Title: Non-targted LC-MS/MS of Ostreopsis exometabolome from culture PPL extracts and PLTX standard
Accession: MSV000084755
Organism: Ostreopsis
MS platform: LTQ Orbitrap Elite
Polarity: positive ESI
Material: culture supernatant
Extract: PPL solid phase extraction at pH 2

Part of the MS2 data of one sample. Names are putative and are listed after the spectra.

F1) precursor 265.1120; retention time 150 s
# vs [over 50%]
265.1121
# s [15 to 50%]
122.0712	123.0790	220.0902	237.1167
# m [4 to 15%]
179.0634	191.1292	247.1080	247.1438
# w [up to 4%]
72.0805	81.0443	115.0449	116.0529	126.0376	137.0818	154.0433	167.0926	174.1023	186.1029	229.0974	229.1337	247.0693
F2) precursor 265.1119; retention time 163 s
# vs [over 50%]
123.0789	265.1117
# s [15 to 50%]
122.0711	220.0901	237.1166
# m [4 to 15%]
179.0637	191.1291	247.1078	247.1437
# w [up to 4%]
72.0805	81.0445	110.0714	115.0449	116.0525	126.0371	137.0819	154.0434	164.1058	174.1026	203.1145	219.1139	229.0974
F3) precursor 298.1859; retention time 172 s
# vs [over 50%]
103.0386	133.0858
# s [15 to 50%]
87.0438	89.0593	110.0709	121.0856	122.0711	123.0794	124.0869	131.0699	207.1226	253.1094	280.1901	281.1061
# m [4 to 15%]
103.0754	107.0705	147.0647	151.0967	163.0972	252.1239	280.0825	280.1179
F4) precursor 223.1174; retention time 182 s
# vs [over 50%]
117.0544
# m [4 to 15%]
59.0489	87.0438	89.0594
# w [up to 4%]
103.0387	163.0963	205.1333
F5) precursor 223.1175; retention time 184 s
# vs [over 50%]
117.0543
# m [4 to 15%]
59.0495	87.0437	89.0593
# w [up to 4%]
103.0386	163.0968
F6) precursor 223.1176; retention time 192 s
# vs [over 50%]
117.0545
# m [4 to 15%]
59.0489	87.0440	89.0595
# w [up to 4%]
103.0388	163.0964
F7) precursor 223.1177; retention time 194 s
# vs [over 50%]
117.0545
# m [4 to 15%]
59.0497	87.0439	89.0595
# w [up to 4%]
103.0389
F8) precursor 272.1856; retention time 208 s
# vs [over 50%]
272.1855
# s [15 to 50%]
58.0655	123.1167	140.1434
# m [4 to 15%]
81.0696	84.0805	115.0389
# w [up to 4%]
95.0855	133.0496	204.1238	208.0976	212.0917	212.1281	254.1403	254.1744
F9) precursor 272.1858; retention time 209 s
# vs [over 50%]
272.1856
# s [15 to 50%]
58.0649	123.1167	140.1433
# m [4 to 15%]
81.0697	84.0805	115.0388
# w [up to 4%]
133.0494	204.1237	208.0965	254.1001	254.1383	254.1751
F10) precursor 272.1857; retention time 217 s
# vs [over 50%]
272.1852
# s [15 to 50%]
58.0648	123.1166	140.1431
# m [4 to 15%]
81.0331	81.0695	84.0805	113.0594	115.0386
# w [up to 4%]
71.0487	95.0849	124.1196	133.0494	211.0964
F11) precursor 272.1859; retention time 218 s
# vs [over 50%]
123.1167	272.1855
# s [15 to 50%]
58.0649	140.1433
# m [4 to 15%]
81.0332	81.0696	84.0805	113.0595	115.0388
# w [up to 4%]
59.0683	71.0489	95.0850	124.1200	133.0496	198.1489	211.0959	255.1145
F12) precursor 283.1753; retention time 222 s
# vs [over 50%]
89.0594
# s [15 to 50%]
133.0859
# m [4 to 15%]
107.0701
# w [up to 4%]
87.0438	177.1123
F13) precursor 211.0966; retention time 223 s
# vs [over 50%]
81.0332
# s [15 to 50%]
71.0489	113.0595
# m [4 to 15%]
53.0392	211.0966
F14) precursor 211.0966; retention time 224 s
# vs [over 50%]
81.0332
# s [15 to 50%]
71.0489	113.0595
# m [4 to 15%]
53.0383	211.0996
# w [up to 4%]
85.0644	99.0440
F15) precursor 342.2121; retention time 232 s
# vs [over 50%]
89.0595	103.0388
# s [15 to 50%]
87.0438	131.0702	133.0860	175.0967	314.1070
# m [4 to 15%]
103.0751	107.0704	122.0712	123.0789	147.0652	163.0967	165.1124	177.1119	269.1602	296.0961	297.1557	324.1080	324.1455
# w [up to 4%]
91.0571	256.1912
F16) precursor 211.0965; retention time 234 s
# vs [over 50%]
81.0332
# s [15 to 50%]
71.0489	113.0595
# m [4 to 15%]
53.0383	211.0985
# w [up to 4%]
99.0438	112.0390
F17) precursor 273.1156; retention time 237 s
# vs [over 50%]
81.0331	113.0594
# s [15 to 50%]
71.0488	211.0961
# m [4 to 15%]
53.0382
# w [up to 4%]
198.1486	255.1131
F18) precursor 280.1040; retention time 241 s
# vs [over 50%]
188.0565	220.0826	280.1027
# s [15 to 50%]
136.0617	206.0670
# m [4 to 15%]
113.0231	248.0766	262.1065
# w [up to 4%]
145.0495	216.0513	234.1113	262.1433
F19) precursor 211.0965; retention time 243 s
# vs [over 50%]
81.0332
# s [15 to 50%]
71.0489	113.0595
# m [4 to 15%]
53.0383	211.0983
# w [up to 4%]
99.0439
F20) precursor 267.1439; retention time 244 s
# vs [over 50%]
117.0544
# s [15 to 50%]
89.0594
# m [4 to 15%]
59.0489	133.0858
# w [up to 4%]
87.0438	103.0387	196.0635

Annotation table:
F1 (265.1120): The ion is C12H17N4OS+.
Annotated peaks: 72.0805 C4H10N+; 81.0443 C4H5N2+; 116.0529 C5H10NS+; 122.0712 C6H8N3+; 123.0790 C6H9N3+•; 137.0818 C6H9N4+; 167.0926 C7H11N4O+ loss of C5H6S; 174.1023 C10H12N3+ loss of C2H5NOS; 179.0634 C9H11N2S+ loss of C3H6N2O; 191.1292 C10H15N4+ loss of C2H2OS; 220.0902 C11H14N3S+ loss of CH3NO; 237.1167 C11H17N4S+ loss of CO; 265.1121 precursor
F2 (265.1119): The ion is C12H17N4OS+. (p = 0.93).
Annotated peaks: 72.0805 C4H10N+; 81.0445 C4H5N2+; 116.0525 C5H10NS+; 122.0711 C6H8N3+; 123.0789 C6H9N3+•; 126.0371 C6H8NS+; 137.0819 C6H9N4+; 174.1026 C10H12N3+ loss of C2H5NOS; 179.0637 C9H11N2S+ loss of C3H6N2O; 191.1291 C10H15N4+ loss of C2H2OS; 220.0901 C11H14N3S+ loss of CH3NO; 237.1166 C11H17N4S+ loss of CO; 265.1117 precursor
F3 (298.1859): C12H28NO7+; most likely C12H24O7 as [M+NH4]+. No structure assigned.
Annotated peaks: 87.0438 C4H7O2+; 89.0593 C4H9O2+; 103.0386 C4H7O3+; 103.0754 C5H11O2+; 107.0705 C4H11O3+; 121.0856 C5H13O3+; 123.0794 C8H11O+; 131.0699 C6H11O3+; 133.0858 C6H13O3+; 147.0647 C6H11O4+; 151.0967 C6H15O4+; 163.0972 C7H15O4+; 207.1226 C9H19O5+ loss of C3H9NO2
Ranked candidates for C12H24O7 [M+NH4]+: CCOC(=O)COCCOCCOCCOCCO: 18%; not listed: 82%
F4 (223.1174): The ion is C9H19O6+.
Annotated peaks: 59.0489 C3H7O+; 87.0438 C4H7O2+; 89.0594 C4H9O2+; 117.0544 C5H9O3+
F5 (223.1175): The ion is C9H19O6+. Likely class: Carboxylic acids and derivatives. (p = 1.00).
Annotated peaks: 59.0495 C3H7O+; 87.0437 C4H7O2+; 89.0593 C4H9O2+; 117.0543 C5H9O3+
F6 (223.1176): C9H19O6+; most likely C9H18O6 as [M+H]+. No structure assigned. Likely class: Carboxylic acids and derivatives.
Annotated peaks: 59.0489 C3H7O+; 87.0440 C4H7O2+; 89.0595 C4H9O2+; 117.0545 C5H9O3+
Ranked candidates for C9H18O6 [M+H]+: methyl 2-[2-[2-(2-hydroxyethoxy)ethoxy]ethoxy]acetate, COC(=O)COCCOCCOCCO: 22%; 2-[2-(2-hydroxyethoxy)ethoxy]ethyl 2-methoxyacetate, COCC(=O)OCCOCCOCCO: 12%; not listed: 66%
F7 (223.1177): C9H19O6+; most likely C9H18O6 as [M+H]+. No structure assigned.
Annotated peaks: 59.0497 C3H7O+; 87.0439 C4H7O2+; 89.0595 C4H9O2+; 117.0545 C5H9O3+
Ranked candidates for C9H18O6 [M+H]+: methyl 2-[2-[2-(2-hydroxyethoxy)ethoxy]ethoxy]acetate, COC(=O)COCCOCCOCCO: 22%; 2-[2-(2-hydroxyethoxy)ethoxy]ethyl 2-methoxyacetate, COCC(=O)OCCOCCOCCO: 12%; not listed: 66%
F8 (272.1856): C14H26NO4+; most likely C14H25NO4 as [M+H]+. No structure assigned. (p = 0.96).
Annotated peaks: 58.0655 C3H8N+; 81.0696 C6H9+; 84.0805 C5H10N+; 115.0389 C5H7O3+; 123.1167 C9H15+; 133.0496 C5H9O4+; 140.1434 C9H18N+; 204.1238 C9H18NO4+ loss of C5H8; 254.1744 C14H24NO3+ loss of H2O; 272.1855 precursor
Ranked candidates for C14H25NO4 [M+H]+: COC(=O)CCC(=O)OC1CC(C)(C)NC(C)(C)C1: 25%; CC1(C)CC(OC(=O)CCCC(=O)O)CC(C)(C)N1: 23%; CC(CC(=O)OC1CC(C)(C)NC(C)(C)C1)C(=O)O: 4%; not listed: 48%
F9 (272.1858): C14H26NO4+; most likely C14H25NO4 as [M+H]+. No structure assigned. Likely class: Fatty Acyls. (p = 0.96).
Annotated peaks: 58.0649 C3H8N+; 81.0697 C6H9+; 84.0805 C5H10N+; 115.0388 C5H7O3+; 123.1167 C9H15+; 133.0494 C5H9O4+; 140.1433 C9H18N+; 204.1237 C9H18NO4+ loss of C5H8; 272.1856 precursor
Ranked candidates for C14H25NO4 [M+H]+: COC(=O)CCC(=O)OC1CC(C)(C)NC(C)(C)C1: 25%; CC1(C)CC(OC(=O)CCCC(=O)O)CC(C)(C)N1: 23%; CC(CC(=O)OC1CC(C)(C)NC(C)(C)C1)C(=O)O: 4%; not listed: 48%
F10 (272.1857): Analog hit: 2,2,6,6-Tetramethyl-4-piperidinyl methacrylate | C=C(C)C(=O)OC1CC(C)(C)NC(C)(C)C1 | [M+H]+ | delta +46.0055 | +CH2O2. That gives C14H25NO4 ([M+H]+). The formula is firmer than the structure.
Annotated peaks: 58.0648 C3H8N+; 81.0695 C6H9+; 84.0805 C5H10N+; 95.0849 C7H11+; 113.0594 C6H9O2+; 115.0386 C5H7O3+; 123.1166 C9H15+; 140.1431 C9H18N+; 272.1852 precursor
F11 (272.1859): Level 3: related to the [M+H]+ ion of 2,2,6,6-Tetramethyl-4-piperidinyl methacrylate, C=C(C)C(=O)OC1CC(C)(C)NC(C)(C)C1, with +CH2O2 (+46.0055 Da). That gives C14H25NO4 ([M+H]+). The formula is firmer than the structure.
Annotated peaks: 58.0649 C3H8N+; 81.0696 C6H9+; 84.0805 C5H10N+; 95.0850 C7H11+; 113.0595 C6H9O2+; 115.0388 C5H7O3+; 123.1167 C9H15+; 140.1433 C9H18N+; 272.1855 precursor
F12 (283.1753): Putatively Hexaethylene glycol (C12H26O7, [M+H]+): OCCOCCOCCOCCOCCOCCO.
Annotated peaks: 87.0438 C4H7O2+; 89.0594 C4H9O2+ (piece *CCOCCO); 133.0859 C6H13O3+ (piece *CCOCCOCCO); 177.1123 C8H17O4+ (piece *CCOCCOCCOCCO)
F13 (211.0966): The ion is C11H15O4+. (p = 1.00).
Annotated peaks: 53.0392 C4H5+; 71.0489 C4H7O+; 81.0332 C5H5O+; 113.0595 C6H9O2+ loss of C5H6O2; 211.0966 precursor
F14 (211.0966): The ion is C11H15O4+. (p = 1.00).
Annotated peaks: 53.0383 C4H5+; 71.0489 C4H7O+; 81.0332 C5H5O+; 113.0595 C6H9O2+ loss of C5H6O2
F15 (342.2121): C14H32NO8+; most likely C14H28O8 as [M+NH4]+. No structure assigned.
Annotated peaks: 87.0438 C4H7O2+; 89.0595 C4H9O2+; 103.0388 C4H7O3+; 103.0751 C5H11O2+; 107.0704 C4H11O3+; 131.0702 C6H11O3+; 133.0860 C6H13O3+; 147.0652 C6H11O4+; 163.0967 C7H15O4+; 165.1124 C7H17O4+; 175.0967 C8H15O4+; 177.1119 C8H17O4+; 269.1602 C11H25O7+ loss of C3H7NO
Ranked candidates for C14H28O8 [M+NH4]+: CCOC(=O)COCCOCCOCCOCCOCCO: 50%; not listed: 50%
F16 (211.0965): The ion is C11H15O4+. (p = 1.00).
Annotated peaks: 53.0383 C4H5+; 71.0489 C4H7O+; 81.0332 C5H5O+; 113.0595 C6H9O2+ loss of C5H6O2; 211.0985 precursor
F17 (273.1156): Formula only (level 4): C13H20O4S, [M+H]+.
Annotated peaks: 53.0382 C4H5+; 71.0488 C4H7O+; 81.0331 C5H5O+; 113.0594 C6H9O2+; 211.0961 C11H15O4+ loss of C2H6S
F18 (280.1040): C11H14N5O4+; most likely C11H13N5O4 as [M+H]+. No structure assigned. (p = 0.97).
Annotated peaks: 113.0231 C5H5O3+; 136.0617 C5H6N5+; 188.0565 C8H6N5O+ loss of C3H8O3; 206.0670 C8H8N5O2+ loss of C3H6O2; 220.0826 C9H10N5O2+ loss of C2H4O2; 248.0766 C10H10N5O3+ loss of CH4O; 280.1027 precursor
Ranked candidates for C11H13N5O4 [M+H]+: COC(=O)CC(Nc1ncnc2nc[nH]c12)C(=O)OC (in silico): 17%; not listed: 83%
F19 (211.0965): The ion is C11H15O4+.
Annotated peaks: 53.0383 C4H5+; 71.0489 C4H7O+; 81.0332 C5H5O+; 113.0595 C6H9O2+ loss of C5H6O2; 211.0983 precursor
F20 (267.1439): C11H23O7+; most likely C11H22O7 as [M+H]+. No structure assigned. Likely class: Carboxylic acids and derivatives. (p = 1.00).
Annotated peaks: 59.0489 C3H7O+; 89.0594 C4H9O2+; 117.0544 C5H9O3+; 133.0858 C6H13O3+
Ranked candidates for C11H22O7 [M+H]+: COC(=O)COCCOCCOCCOCCO: 26%; not listed: 74%
